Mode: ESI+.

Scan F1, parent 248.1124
137.0597(1000) (C8H9O2+)
212.0917(739) (C10H14NO4+ (2 H2O lost))
184.0427(641)
184.0968(499) (C9H14NO3+ (CH2O2 + H2O lost))
230.0479(456)
76.0394(248) (C2H6NO2+)
202.1265(245)
124.0218(136)
212.0376(126)
138.0373(125)
230.1010(122)
166.0320(111)
133.1052(111)
138.0550(108) (C7H8NO2+)
109.0650(86) (C7H9O+)
202.1070(86) (C9H16NO4+ (CH2O2 lost))
166.0863(85) (C9H12NO2+ (CH6O4 lost))
127.0750(75) (C7H11O2+)
81.0699(73) (C6H9+)
88.0393(72) (C3H6NO2+)
132.1022(72) (C6H14NO2+)
213.0947(69)
86.0964(58) (C5H12N+)
84.0809(58) (C5H10N+)
167.0901(56)
196.0601(54) (C9H10NO4+ (CH8O2 lost))
140.0526(45)
87.0998(44)
194.0823(44)
128.0708(44) (C6H10NO2+)
158.0270(43)
201.1225(42)
188.1114(38)
126.0550(38)
173.0809(36)
156.0480(33)
-> Composition C10H18NO6+; not identified further. Likely class: Carboxylic acids and derivatives. (p = 0.96). Eluted at 459 s.

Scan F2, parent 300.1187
116.0705(1000) (C5H10NO2+)
70.0652(265) (C4H8N+)
277.0520(204)
154.0862(191) (C8H12NO2+)
85.0284(173) (C4H5O2+)
173.0920(135) (C7H13N2O3+)
241.0702(65) (C11H13O6+ (CH5N3 lost))
185.0556(49) (C7H9N2O4+)
142.0863(47) (C7H12NO2+)
259.0414(36)
139.0392(32)
124.0757(23)
60.0810(21)
157.0609(20)
282.1342(20)
172.0967(18)
115.0501(16)
282.1056(15)
136.0757(15)
241.1434(14)
252.1237(12)
157.0493(11)
-> C12H18N3O6+; most likely C12H17N3O6 as [M+H]+. No structure assigned. Likely class: Carboxylic acids and derivatives. (p = 0.95). Eluted at 474 s.

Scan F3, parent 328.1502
116.0706(1000) (C5H10NO2+)
185.0921(121) (C8H13N2O3+)
70.0652(107) (C4H8N+)
140.0707(92) (C7H10NO2+)
213.0867(62) (C9H13N2O4+)
74.0600(32)
167.0814(24)
85.0284(18)
264.0614(15)
310.1393(14)
151.0389(12)
152.0422(11)
84.0445(10)
-> C14H22N3O6+; most likely C14H21N3O6 as [M+H]+. No structure assigned. (p = 0.91). Eluted at 462 s.
Candidates, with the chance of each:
  CC(O)C(NC(=O)C1CCC(=O)N1)C(=O)N1CCCC1C(=O)O as [M+H]+ (in silico): 16%
  Glu-Thr-Pro, CC(O)C(NC(=O)C(N)CCC(=O)O)C(=O)N1CCCC1C(=O)O as [M+H-H2O]+: 5%
  other: 79%

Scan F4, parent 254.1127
237.0868(1000) (C11H13N2O4+ (NH3 lost))
191.0815(771) (C10H11N2O2+ (CH5NO2 lost))
219.0763(328) (C11H11N2O3+ (H2O + NH3 lost))
254.1127(242) (C11H16N3O4+ precursor)
236.1036(176) (C11H14N3O3+ (H2O lost))
208.1323(73)
110.0714(51) (C5H8N3+)
209.0928(30)
71.0494(27)
195.0763(25)
156.0770(24)
177.0655(24)
120.0798(18)
149.0721(17)
193.7872(16)
208.1124(16)
-> Ion formula probably C11H16N3O4+. Likely class: Carboxylic acids and derivatives. (p = 0.88). Eluted at 466 s.

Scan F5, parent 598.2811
204.0867(1000) (C8H14NO5+)
233.1494(777) (C10H21N2O4+)
126.0550(623) (C6H8NO2+)
186.0761(596) (C8H12NO4+)
366.1391(256) (C14H24NO10+)
138.0549(174) (C7H8NO2+)
144.0655(143) (C6H10NO3+)
168.0652(97) (C8H10NO3+)
74.0599(86) (C3H8NO+)
84.0445(63) (C4H6NO+)
60.0446(56) (C2H6NO+)
436.2307(53)
215.1392(44) (C10H19N2O3+)
187.1438(42) (C9H19N2O2+)
132.1020(30)
116.0707(23)
96.0441(21)
127.0391(19)
97.0280(16)
91.0390(16)
92.0813(16)
233.1734(16)
395.3821(14)
108.0443(13)
56.0495(13)
98.0604(12)
577.0656(12)
245.1432(11)
55.0749(11)
119.1202(10)
-> C24H44N3O14+; most likely C24H43N3O14 as [M+H]+. No structure assigned. Likely class: Organooxygen compounds. (p = 1.00). Eluted at 473 s.
Candidates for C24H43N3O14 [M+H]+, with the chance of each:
  CCC(C)C(NC(=O)C(N)C(C)OC1OC(CO)C(O)C(OC2OC(CO)C(O)C(O)C2O)C1NC(C)=O)C(=O)O (in silico): 8%
  CC(=O)NC1C(OC(C)C(N)C(=O)NC(CC(C)C)C(=O)O)OC(CO)C(O)C1OC1OC(CO)C(O)C(O)C1O (in silico): 4%
  other: 88%

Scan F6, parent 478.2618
335.2366(1000) (C24H31O+)
460.2516(757) (C26H38NO4S+ (H2O lost))
126.0220(456) (C2H8NO3S+)
478.2621(435) (C26H40NO5S+ precursor)
317.2261(369) (C24H29+)
208.0637(184) (C7H14NO4S+)
353.2470(166) (C24H33O2+)
253.1585(161) (C18H21O+)
235.1483(128) (C18H19+)
227.1426(121) (C16H19O+)
209.1324(74) (C16H17+)
225.1636(66) (C17H21+)
448.2494(65)
213.1246(61)
159.1170(57) (C12H15+)
211.1478(56) (C16H19+)
157.1010(55) (C12H13+)
121.1013(51) (C9H13+)
197.1324(47) (C15H17+)
307.2400(45)
223.1477(44) (C17H19+)
199.1485(43) (C15H19+)
241.1586(40) (C17H21O+)
293.2264(40) (C22H29+)
85.0648(38)
323.2374(36)
70.0652(34)
145.1014(33)
378.1730(32)
352.1575(32)
267.1740(31)
239.1793(30)
133.1010(30)
185.1328(30)
266.1141(29)
229.1583(27)
-> Composition C26H40NO5S+; not identified further. Likely class: Steroids and steroid derivatives. (p = 1.00). Eluted at 480 s.

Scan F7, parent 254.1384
254.1386(1000) (C13H20NO4+ precursor)
208.1331(726) (C12H18NO2+ (CH2O2 lost))
71.0492(281) (C4H7O+)
237.0869(202)
236.1274(158) (C13H18NO3+ (H2O lost))
120.0808(126) (C8H10N+)
190.1222(120) (C12H16NO+ (CH2O2 + H2O lost))
110.0713(112)
191.0815(107)
166.0862(95) (C9H12NO2+ (C4H8O2 lost))
219.0758(78)
236.1018(69)
140.1070(59) (C8H14NO+)
208.1094(58)
88.0755(56) (C4H10NO+)
156.0762(51)
226.1182(48)
70.0652(40) (C4H8N+)
218.1168(33) (C13H16NO2+ (2 H2O lost))
167.0710(26)
86.0598(20)
100.0753(20)
208.2119(18)
151.9979(17)
118.0998(16)
186.9721(15)
67.9114(15)
56.0032(12)
60.0166(12)
-> C13H20NO4+; most likely C13H19NO4 as [M+H]+. No structure assigned. (p = 0.81). Eluted at 464 s.
Candidates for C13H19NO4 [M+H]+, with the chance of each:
  CCCC(O)=C1C(=O)CCCC1=NC(C)C(=O)O: 38%
  other: 62%

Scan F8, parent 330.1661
120.0655(1000) (C4H10NO3+)
183.1128(537) (C9H15N2O2+)
74.0600(220) (C3H8NO+)
312.1549(205) (C14H22N3O5+ (H2O lost))
102.0550(191) (C4H8NO2+)
72.0808(122) (C4H10N+)
211.1077(67) (C10H15N2O3+)
85.0284(51) (C4H5O2+)
201.1231(41) (C9H17N2O3+)
84.0442(40)
56.0498(37)
169.0496(35)
123.0440(33)
116.0705(32)
271.0811(27)
125.0234(18)
155.1177(17)
60.0810(14)
138.0916(13)
-> Composition C14H24N3O6+; not identified further. (p = 1.00). Eluted at 473 s.

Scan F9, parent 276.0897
130.0499(1000) (C5H8NO3+)
162.0218(157) (C5H8NO3S+)
84.0444(122) (C4H6NO+)
113.0597(117) (C6H9O2+)
122.0270(91) (C3H8NO2S+)
234.0799(83) (C9H16NO4S+ (C2H2O lost))
85.0285(76) (C4H5O2+)
189.0575(72) (C8H13O3S+ (C3H5NO2 lost))
164.0374(68) (C5H10NO3S+)
230.0844(63) (C10H16NO3S+ (CH2O2 lost))
171.0471(60) (C8H11O2S+)
188.0743(53) (C8H14NO2S+ (C3H4O3 lost))
71.0492(51) (C4H7O+)
70.0653(31)
248.0947(29)
153.0369(29)
60.0812(27)
276.0883(26) (C11H18NO5S+ precursor)
115.0754(25)
217.1072(24)
159.0652(23)
103.0389(19)
130.0871(19)
92.0779(19)
258.0800(18)
217.0518(18)
126.0217(18)
86.0963(17)
74.0057(15)
88.0396(13)
60.0449(13)
54.9798(12)
-> C11H18NO5S+; most likely C11H17NO5S as [M+H]+. No structure assigned. Likely class: Carboxylic acids and derivatives. (p = 0.97). Eluted at 481 s.

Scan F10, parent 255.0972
130.0498(1000) (C5H8NO3+)
109.0283(508) (C6H5O2+)
84.0443(273) (C4H6NO+)
126.0548(178) (C6H8NO2+)
85.0284(107) (C4H5O2+)
196.0601(96)
129.0656(73) (C5H9N2O2+)
238.0705(66) (C11H12NO5+ (NH3 lost))
196.1333(63)
81.0334(63) (C5H5O+)
174.0218(54)
150.0913(53)
112.0390(50)
213.1238(47)
209.0932(44)
147.0760(39) (C5H11N2O3+)
210.0762(36) (C10H12NO4+ (CH3NO lost))
81.0700(35) (C6H9+)
237.1645(32)
237.0733(31)
93.0697(28)
101.0708(24) (C4H9N2O+)
109.0646(23) (C7H9O+)
-> Level 3: related to the [M+H]+ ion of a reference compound, CC=CC=CC(=O)NC(CCC(N)=O)C(=O)O, with +O -H2 (+13.9793 Da). That gives C11H14N2O5 ([M+H]+). Treat the relationship as a lead only. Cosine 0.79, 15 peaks. Eluted at 476 s.

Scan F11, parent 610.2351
333.2207(1000) (C24H29O+)
476.2455(895) (C23H40O8S+•)
351.2306(811) (C24H31O2+)
458.2350(787)
126.0221(733) (C2H8NO3S+)
494.2564(468)
315.2099(329) (C24H27+)
446.2368(286)
464.2462(285) (C25H38NO5S+)
321.2203(258) (C23H29O+)
208.0638(197) (C7H14NO4S+)
369.2423(191) (C24H33O3+)
349.2166(183) (C24H29O2+)
331.2063(173) (C24H27O+)
512.2667(156) (C26H42NO7S+ (H2O4S lost))
323.2350(142)
305.2245(135)
253.1595(107) (C18H21O+)
92.0811(98)
339.2283(86)
223.1488(86) (C17H19+)
209.1335(84)
303.2108(78) (C23H27+)
138.0540(78) (C7H8NO2+)
157.1013(75) (C12H13+)
287.1786(70) (C22H23+)
329.9839(68)
235.1497(67)
514.5593(66)
305.1939(65) (C19H29OS+)
128.0178(61)
291.0258(59)
144.0009(59)
109.0487(58) (C3H9O4+)
97.9139(56)
68.0566(50)
-> C26H44NO11S2+; most likely C26H43NO11S2 as [M+H]+. No structure assigned. Likely class: Steroids and steroid derivatives. (p = 0.94). Eluted at 478 s.

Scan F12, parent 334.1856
334.1856(1000) (C15H28NO7+ precursor)
85.0284(203) (C4H5O2+)
137.0597(190) (C8H9O2+)
60.0810(81) (C3H10N+)
257.1017(78) (C12H17O6+ (C3H11NO lost))
145.0495(67) (C6H9O4+)
173.0808(67) (C8H13O4+)
239.0913(54) (C12H15O5+ (C3H13NO2 lost))
155.0701(49) (C8H11O3+)
113.0596(26) (C6H9O2+)
144.1019(24) (C7H14NO2+)
131.0703(18) (C6H11O3+)
211.0962(11)
109.0648(10) (C7H9O+)
127.0752(9) (C7H11O2+)
67.0542(7)
103.0389(6)
-> Composition C15H28NO7+; not identified further. Likely class: Fatty Acyls. (p = 1.00). Eluted at 463 s.

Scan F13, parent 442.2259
267.1741(1000) (C19H23O+)
388.1939(985) (C22H30NO3S+ (3 H2O lost))
406.2040(877) (C22H32NO4S+ (2 H2O lost))
299.1464(617) (C19H23OS+)
285.1849(369) (C19H25O2+)
122.0271(230) (C3H8NO2S+)
249.1645(223) (C19H21+)
442.2240(157) (C22H36NO6S+ precursor)
424.2166(146) (C22H34NO5S+ (H2O lost))
265.1588(128) (C19H21O+)
149.0960(123) (C10H13O+)
303.1956(123) (C19H27O3+)
317.1577(118) (C19H25O2S+)
301.1621(111) (C19H25OS+)
105.0700(103) (C8H9+)
281.1347(80)
157.1009(73) (C12H13+)
371.1660(72)
283.1685(69) (C19H23O2+)
131.0853(68) (C10H11+)
107.0853(65) (C8H11+)
389.1783(63) (C22H29O4S+ (2 H2O + NH3 lost))
173.0957(62) (C12H13O+)
169.1009(58) (C13H13+)
143.0859(55) (C11H11+)
161.0965(51) (C11H13O+)
147.0444(51) (C9H7O2+)
145.1013(51) (C11H13+)
319.1725(49) (C19H27O2S+)
272.1604(48)
239.1791(48) (C18H23+)
193.1000(45)
247.1483(40)
213.1264(38)
70.0652(38)
367.2021(37)
-> C22H36NO6S+; most likely C22H35NO6S as [M+H]+. No structure assigned. (p = 0.93). Eluted at 459 s.

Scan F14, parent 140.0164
140.0165(1000) (C6H6NOS+ precursor)
112.0215(591) (C5H6NS+ (CO lost))
116.9661(245)
58.9953(65) (C2H3S+ (C4H3NO lost))
116.9723(57)
98.0060(47) (C4H4NS+ (C2H2O lost))
80.9451(29)
94.0651(27)
122.0600(25)
116.0165(25)
138.0553(16)
112.0756(16)
111.9682(15)
98.0600(13)
57.9351(13)
98.9555(9)
57.9874(7)
98.9840(7)
129.9786(6)
55.0182(6)
56.9650(6)
-> Composition C6H6NOS+; not identified further. Likely class: Azoles. (p = 0.99). Eluted at 458 s.

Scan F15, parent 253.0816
235.0712(1000) (C11H11N2O4+ (H2O lost))
191.0814(660) (C10H11N2O2+ (CH2O3 lost))
253.0828(177) (C11H13N2O5+ precursor)
163.0865(58) (C9H11N2O+ (C2H2O4 lost))
149.0710(34)
207.0762(24)
110.0713(16)
235.1482(15)
156.0766(13)
235.1187(10)
-> C11H13N2O5+; most likely C11H12N2O5 as [M+H]+. No structure assigned. (p = 0.71). Eluted at 474 s.

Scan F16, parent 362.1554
86.0964(1000) (C5H12N+)
231.0610(923) (C8H11N2O6+)
132.1019(764) (C6H14NO2+)
211.1076(722) (C10H15N2O3+)
246.0792(720)
185.0559(690) (C7H9N2O4+)
158.0448(638) (C6H8NO4+)
88.0392(496) (C3H6NO2+)
203.0664(494) (C7H11N2O5+)
130.0500(430) (C5H8NO3+)
298.1405(199) (C13H20N3O5+ (CH2O2 + H2O lost))
201.1231(198) (C9H17N2O3+)
280.1284(154) (C13H18N3O4+ (CH6O4 lost))
247.1294(129) (C10H19N2O5+)
159.0770(117) (C6H11N2O3+)
70.0289(96) (C3H4NO+)
141.1025(90) (C7H13N2O+)
85.0287(90) (C4H5O2+)
316.1201(89)
223.0957(83) (C12H15O4+)
344.1148(71)
157.0607(70) (C6H9N2O3+)
122.0270(69)
212.0901(61)
141.0920(59) (C8H13O2+)
205.0874(56)
229.1190(52) (C10H17N2O4+)
74.0237(51) (C2H4NO2+)
183.1139(51)
326.1349(51) (C14H20N3O6+ (2 H2O lost))
249.0705(50)
142.0499(50) (C6H8NO3+)
92.0822(47)
144.1019(45) (C7H14NO2+)
70.0655(42) (C4H8N+)
151.8823(41)
-> C14H24N3O8+; most likely C14H23N3O8 as [M+H]+. No structure assigned. Likely class: Polypeptides. (p = 0.96). Eluted at 473 s.
Candidates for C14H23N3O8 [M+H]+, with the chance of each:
  Asp-Asp-Leu, CC(C)CC(NC(=O)C(CC(=O)O)NC(=O)C(N)CC(=O)O)C(=O)O: 14%
  Asp-Asp-Ile, CCC(C)C(NC(=O)C(CC(=O)O)NC(=O)C(N)CC(=O)O)C(=O)O: 13%
  other: 73%

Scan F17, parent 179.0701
179.0692(1000) (C10H11O3+ precursor)
133.0648(561) (C9H9O+ (CH2O2 lost))
151.0752(365) (C9H11O2+ (CO lost))
119.0855(356)
95.0126(283) (C5H3O2+ (C5H8O lost))
137.0595(200) (C8H9O2+ (C2H2O lost))
161.0959(187)
105.0698(167) (C8H9+ (C2H2O3 lost))
133.1015(130)
135.0806(129) (C9H11O+ (CO2 lost))
119.0489(122) (C8H7O+ (C2H4O2 lost))
91.0540(107) (C7H7+ (C3H4O3 lost))
161.0594(81) (C10H9O2+ (H2O lost))
79.0542(66) (C6H7+)
109.0647(61) (C7H9O+ (C3H2O2 lost))
117.0698(60) (C9H9+ (CH2O3 lost))
123.0797(44) (C8H11O+ (C2O2 lost))
123.0438(43) (C7H7O2+ (C3H4O lost))
85.0284(40) (C4H5O2+ (C6H6O lost))
107.0492(39) (C7H7O+ (C3H4O2 lost))
95.0856(38) (C7H11+ (C3O3 lost))
121.0645(28) (C8H9O+ (C2H2O2 lost))
151.1119(27)
83.0491(27) (C5H7O+ (C5H4O2 lost))
55.0181(26) (C3H3O+)
111.0438(24) (C6H7O2+ (C4H4O lost))
158.0274(24)
72.0056(23)
107.0856(22)
150.8074(21)
137.0950(20)
95.0494(19)
99.8555(19)
83.9487(18)
84.0813(18)
67.0544(17)
-> Composition C10H11O3+; not identified further. (p = 1.00). Eluted at 476 s.

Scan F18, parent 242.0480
88.0215(1000) (C3H6NS+)
116.0165(375) (C4H6NOS+)
116.0342(329) (C4H6NO3+)
127.0212(78) (C6H7OS+)
95.0491(56) (C6H7O+)
225.1602(52)
84.0443(45) (C4H6NO+)
160.0066(41) (C5H6NO3S+ (C5H6O lost))
85.0475(36)
134.0269(35)
196.0258(27)
180.0478(21)
138.0553(12)
196.0799(11)
168.0842(11)
61.0108(11)
-> Ion formula probably C10H12NO4S+. Likely class: Carboxylic acids and derivatives. (p = 0.81). Eluted at 467 s.

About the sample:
Sample origin: Homo sapiens
Material: meconium
Method: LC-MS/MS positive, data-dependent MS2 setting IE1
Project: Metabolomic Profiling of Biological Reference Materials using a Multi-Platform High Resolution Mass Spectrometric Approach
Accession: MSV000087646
